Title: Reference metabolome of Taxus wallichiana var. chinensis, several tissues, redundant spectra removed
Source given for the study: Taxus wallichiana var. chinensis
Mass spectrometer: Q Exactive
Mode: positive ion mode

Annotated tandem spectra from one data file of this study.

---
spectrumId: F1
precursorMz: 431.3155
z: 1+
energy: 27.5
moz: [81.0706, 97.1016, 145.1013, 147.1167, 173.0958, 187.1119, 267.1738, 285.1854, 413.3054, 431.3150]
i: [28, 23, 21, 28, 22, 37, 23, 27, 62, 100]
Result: Composition C27H43O4+; not identified further. (p = 0.99).
Fragment ions: 81.0706 C6H9+ | 97.1016 C7H13+ | 145.1013 C11H13+ | 147.1167 C11H15+ | 173.0958 C12H13O+ | 187.1119 C13H15O+ | 285.1854 C19H25O2+ loss of C8H18O2 | 413.3054 C27H41O3+ loss of H2O | 431.3150 C27H43O4+ (precursor)

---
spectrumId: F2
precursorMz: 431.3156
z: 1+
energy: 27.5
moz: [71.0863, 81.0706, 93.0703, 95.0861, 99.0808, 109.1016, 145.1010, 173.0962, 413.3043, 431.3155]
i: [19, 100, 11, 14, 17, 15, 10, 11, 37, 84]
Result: Composition C27H43O4+; not identified further. (p = 1.00).
Fragment ions: 71.0863 C5H11+ | 81.0706 C6H9+ | 93.0703 C7H9+ | 95.0861 C7H11+ | 99.0808 C6H11O+ | 109.1016 C8H13+ | 145.1010 C11H13+ | 173.0962 C12H13O+ | 413.3043 C27H41O3+ loss of H2O | 431.3155 C27H43O4+ (precursor)

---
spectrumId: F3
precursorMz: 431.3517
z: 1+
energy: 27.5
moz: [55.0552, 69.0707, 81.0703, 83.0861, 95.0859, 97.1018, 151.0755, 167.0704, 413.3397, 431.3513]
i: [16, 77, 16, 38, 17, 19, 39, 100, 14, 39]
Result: Composition C28H47O3+; not identified further. (p = 0.98).
Chance of each structure for C28H46O3 [M+H]+: CC(=CCC1=C(O)C(C)=C(C)C(=O)C1=O)CCCC(C)CCCC(C)CCCC(C)C 31% | Cc1c(O)cc2c(c1C)OC(C)(CCCC(C)CCCC(C)CCCC(C)C)CC2=O 17% | CC(=CC(O)C1=CC(=O)C(C)=C(C)C1=O)CCCC(C)CCCC(C)CCCC(C)C 6% | none of these 46%
Fragment ions: 55.0552 C4H7+ | 69.0707 C5H9+ | 81.0703 C6H9+ | 83.0861 C6H11+ | 95.0859 C7H11+ | 97.1018 C7H13+ | 151.0755 C9H11O2+ | 167.0704 C9H11O3+ | 431.3513 C28H47O3+ (precursor)

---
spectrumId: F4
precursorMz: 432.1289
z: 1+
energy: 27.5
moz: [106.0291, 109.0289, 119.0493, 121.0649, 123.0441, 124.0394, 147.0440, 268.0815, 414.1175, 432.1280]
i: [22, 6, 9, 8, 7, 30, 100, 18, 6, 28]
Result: Ion C21H22NO9+, likely [M+H]+ of C21H21NO9; structure open. (p = 0.91).
Chance of each structure for C21H21NO9 [M+H]+: O=C(C=Cc1ccc(O)cc1)OC1OC(COC(=O)c2cccnc2)C(O)C(O)C1O (in silico) 15% | O=C(C=Cc1ccc(O)cc1)OCC1OC(OC(=O)c2cccnc2)C(O)C(O)C1O (in silico) 4% | none of these 81%
Fragment ions: 106.0291 C6H4NO+ | 109.0289 C6H5O2+ | 119.0493 C8H7O+ | 121.0649 C8H9O+ | 123.0441 C7H7O2+ | 124.0394 C6H6NO2+ | 147.0440 C9H7O2+ | 268.0815 C12H14NO6+ loss of C9H8O3 | 414.1175 C21H20NO8+ loss of H2O | 432.1280 C21H22NO9+ (precursor)

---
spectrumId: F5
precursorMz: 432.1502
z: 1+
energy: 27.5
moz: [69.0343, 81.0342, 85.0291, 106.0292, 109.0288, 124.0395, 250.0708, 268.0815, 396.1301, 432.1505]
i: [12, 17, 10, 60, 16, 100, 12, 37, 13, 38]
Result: Composition C18H26NO11+; not identified further. (p = 1.00).
Fragment ions: 69.0343 C4H5O+ | 81.0342 C5H5O+ | 85.0291 C4H5O2+ | 106.0292 C6H4NO+ | 109.0288 C6H5O2+ | 124.0395 C6H6NO2+ | 250.0708 C12H12NO5+ loss of C6H14O6 | 268.0815 C12H14NO6+ loss of C6H12O5 | 396.1301 C18H22NO9+ loss of 2 H2O | 432.1505 C18H26NO11+ (precursor)

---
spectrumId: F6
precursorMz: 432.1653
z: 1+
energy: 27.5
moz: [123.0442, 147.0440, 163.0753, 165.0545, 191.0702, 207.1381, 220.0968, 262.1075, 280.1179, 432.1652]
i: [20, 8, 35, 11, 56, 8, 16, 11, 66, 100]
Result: Ion formula probably C22H26NO8+. (p = 0.81).
Fragment ions: 123.0442 C7H7O2+ | 147.0440 C9H7O2+ | 163.0753 C10H11O2+ | 165.0545 C9H9O3+ | 191.0702 C11H11O3+ | 207.1381 C13H19O2+ | 220.0968 C12H14NO3+ | 262.1075 C14H16NO4+ loss of C8H10O4 | 280.1179 C14H18NO5+ loss of C8H8O3 | 432.1652 C22H26NO8+ (precursor)

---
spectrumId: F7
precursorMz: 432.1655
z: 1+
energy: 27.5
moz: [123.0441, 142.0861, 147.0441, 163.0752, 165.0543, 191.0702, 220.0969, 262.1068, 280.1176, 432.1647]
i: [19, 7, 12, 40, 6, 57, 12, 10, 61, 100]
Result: Ion C22H26NO8+, likely [M+H]+ of C22H25NO8; structure open. (p = 0.79).
Fragment ions: 123.0441 C7H7O2+ | 142.0861 C7H12NO2+ | 147.0441 C9H7O2+ | 163.0752 C10H11O2+ | 165.0543 C9H9O3+ | 191.0702 C11H11O3+ | 220.0969 C12H14NO3+ | 262.1068 C14H16NO4+ loss of C8H10O4 | 280.1176 C14H18NO5+ loss of C8H8O3 | 432.1647 C22H26NO8+ (precursor)

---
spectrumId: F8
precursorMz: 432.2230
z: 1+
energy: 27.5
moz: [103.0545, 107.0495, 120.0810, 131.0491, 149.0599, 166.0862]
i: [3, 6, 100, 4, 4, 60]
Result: Precursor ion composition C20H34NO9+; no structure assigned.
Fragment ions: 107.0495 C7H7O+ | 166.0862 C9H12NO2+

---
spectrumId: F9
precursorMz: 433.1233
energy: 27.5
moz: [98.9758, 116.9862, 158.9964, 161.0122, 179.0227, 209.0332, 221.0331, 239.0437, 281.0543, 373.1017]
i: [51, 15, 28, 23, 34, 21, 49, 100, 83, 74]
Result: Not annotated.

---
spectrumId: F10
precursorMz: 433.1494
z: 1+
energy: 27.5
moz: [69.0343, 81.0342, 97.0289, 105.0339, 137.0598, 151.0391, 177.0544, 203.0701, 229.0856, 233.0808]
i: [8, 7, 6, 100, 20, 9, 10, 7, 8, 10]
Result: Ion C22H25O9+, likely [M+H]+ of C22H24O9; structure open. (p = 0.82).
Fragment ions: 69.0343 C4H5O+ | 81.0342 C5H5O+ | 97.0289 C5H5O2+ | 105.0339 C7H5O+ | 137.0598 C8H9O2+ | 151.0391 C8H7O3+ | 177.0544 C10H9O3+ | 203.0701 C12H11O3+ | 229.0856 C14H13O3+ | 233.0808 C13H13O4+

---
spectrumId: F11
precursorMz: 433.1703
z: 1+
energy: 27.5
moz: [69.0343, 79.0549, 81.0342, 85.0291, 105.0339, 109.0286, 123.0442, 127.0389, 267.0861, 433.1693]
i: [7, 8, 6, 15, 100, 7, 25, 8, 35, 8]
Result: Ion C19H29O11+, likely [M+H]+ of C19H28O11; structure open. (p = 0.99).
Fragment ions: 69.0343 C4H5O+ | 79.0549 C6H7+ | 81.0342 C5H5O+ | 85.0291 C4H5O2+ | 105.0339 C7H5O+ | 109.0286 C6H5O2+ | 123.0442 C7H7O2+ | 127.0389 C6H7O3+ | 267.0861 C13H15O6+ loss of C6H14O5 | 433.1693 C19H29O11+ (precursor)

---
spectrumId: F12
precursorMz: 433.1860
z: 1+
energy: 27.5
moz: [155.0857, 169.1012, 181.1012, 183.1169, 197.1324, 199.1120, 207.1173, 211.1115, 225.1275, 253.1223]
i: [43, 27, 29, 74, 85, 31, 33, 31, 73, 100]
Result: Ion C23H29O8+, likely [M+H]+ of C23H28O8; structure open. (p = 0.82).
Chance of each structure: CC(=O)OC1c2c(cc(=O)oc2C(C)C)C2(C)C(OC(C)=O)CCC3(C)C(=O)OC1C32 as [M+H]+ 6% | Neoglabrescin A, CC(=O)OC1C(C)=CC2C3(O)C(C)CC(=O)CC3C3OC12C(OC(C)=O)C3(C)OC(C)=O as [M+H-H2O]+ 6% | CC(=O)OC1CC2(C)C(=O)OC3C(OC(C)=O)c4c(cc(=O)oc4C(C)C)C(C)(C1)C32 as [M+H]+ 3% | none of these 85%
Fragment ions: 155.0857 C12H11+ | 169.1012 C13H13+ | 181.1012 C14H13+ | 183.1169 C14H15+ | 197.1324 C15H17+ | 199.1120 C14H15O+ | 207.1173 C16H15+ | 211.1115 C15H15O+ | 225.1275 C16H17O+ | 253.1223 C17H17O2+ loss of C6H12O6

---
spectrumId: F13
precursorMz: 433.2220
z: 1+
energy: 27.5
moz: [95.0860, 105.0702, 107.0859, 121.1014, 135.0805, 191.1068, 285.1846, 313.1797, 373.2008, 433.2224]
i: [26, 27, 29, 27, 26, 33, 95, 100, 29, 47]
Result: Composition C24H33O7+; not identified further. (p = 1.00).
Fragment ions: 95.0860 C7H11+ | 105.0702 C8H9+ | 107.0859 C8H11+ | 121.1014 C9H13+ | 135.0805 C9H11O+ | 191.1068 C12H15O2+ | 285.1846 C19H25O2+ loss of C5H8O5 | 313.1797 C20H25O3+ loss of C4H8O4 | 373.2008 C22H29O5+ loss of C2H4O2 | 433.2224 C24H33O7+ (precursor)

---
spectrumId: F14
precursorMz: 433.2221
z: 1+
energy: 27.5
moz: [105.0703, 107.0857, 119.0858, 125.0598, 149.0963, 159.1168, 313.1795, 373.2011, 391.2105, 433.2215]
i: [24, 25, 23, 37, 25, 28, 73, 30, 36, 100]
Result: Composition C24H33O7+; not identified further. (p = 0.99).
Fragment ions: 105.0703 C8H9+ | 107.0857 C8H11+ | 119.0858 C9H11+ | 125.0598 C7H9O2+ | 149.0963 C10H13O+ | 159.1168 C12H15+ | 313.1795 C20H25O3+ loss of C4H8O4 | 373.2011 C22H29O5+ loss of C2H4O2 | 433.2215 C24H33O7+ (precursor)

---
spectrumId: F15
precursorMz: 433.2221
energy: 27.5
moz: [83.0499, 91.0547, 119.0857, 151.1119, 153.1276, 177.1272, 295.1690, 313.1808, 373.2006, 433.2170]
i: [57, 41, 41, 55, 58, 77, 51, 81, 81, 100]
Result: Unknown.

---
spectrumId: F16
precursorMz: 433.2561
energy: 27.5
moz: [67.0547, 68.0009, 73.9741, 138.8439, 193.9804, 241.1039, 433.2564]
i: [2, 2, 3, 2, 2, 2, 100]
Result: Unknown.

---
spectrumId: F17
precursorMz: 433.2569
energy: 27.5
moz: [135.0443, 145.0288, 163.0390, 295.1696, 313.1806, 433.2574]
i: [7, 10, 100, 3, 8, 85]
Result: Unknown.

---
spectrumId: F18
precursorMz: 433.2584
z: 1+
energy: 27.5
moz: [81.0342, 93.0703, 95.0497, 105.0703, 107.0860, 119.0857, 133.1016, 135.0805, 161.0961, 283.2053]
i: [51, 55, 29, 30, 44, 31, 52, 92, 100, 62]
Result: Composition C25H37O6+; not identified further. (p = 0.99).
Fragment ions: 81.0342 C5H5O+ | 93.0703 C7H9+ | 95.0497 C6H7O+ | 105.0703 C8H9+ | 107.0860 C8H11+ | 119.0857 C9H11+ | 133.1016 C10H13+ | 135.0805 C9H11O+ | 161.0961 C11H13O+ | 283.2053 C20H27O+ loss of C5H10O5

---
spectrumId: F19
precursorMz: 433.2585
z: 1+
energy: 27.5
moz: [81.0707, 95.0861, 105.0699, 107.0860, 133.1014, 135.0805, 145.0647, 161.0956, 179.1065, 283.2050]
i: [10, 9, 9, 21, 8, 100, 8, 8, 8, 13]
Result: Composition C25H37O6+; not identified further. (p = 0.99).
Fragment ions: 81.0707 C6H9+ | 95.0861 C7H11+ | 105.0699 C8H9+ | 107.0860 C8H11+ | 133.1014 C10H13+ | 135.0805 C9H11O+ | 145.0647 C10H9O+ | 161.0956 C11H13O+ | 179.1065 C11H15O2+ | 283.2050 C20H27O+ loss of C5H10O5

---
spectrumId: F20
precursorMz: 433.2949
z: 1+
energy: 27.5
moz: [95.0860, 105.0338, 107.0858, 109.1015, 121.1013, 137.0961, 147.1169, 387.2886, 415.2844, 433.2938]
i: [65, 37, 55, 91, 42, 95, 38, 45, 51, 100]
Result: Composition C26H41O5+; not identified further. (p = 0.99).
Fragment ions: 95.0860 C7H11+ | 105.0338 C7H5O+ | 107.0858 C8H11+ | 109.1015 C8H13+ | 121.1013 C9H13+ | 137.0961 C9H13O+ | 147.1169 C11H15+ | 387.2886 C25H39O3+ loss of CH2O2 | 415.2844 C26H39O4+ loss of H2O | 433.2938 C26H41O5+ (precursor)
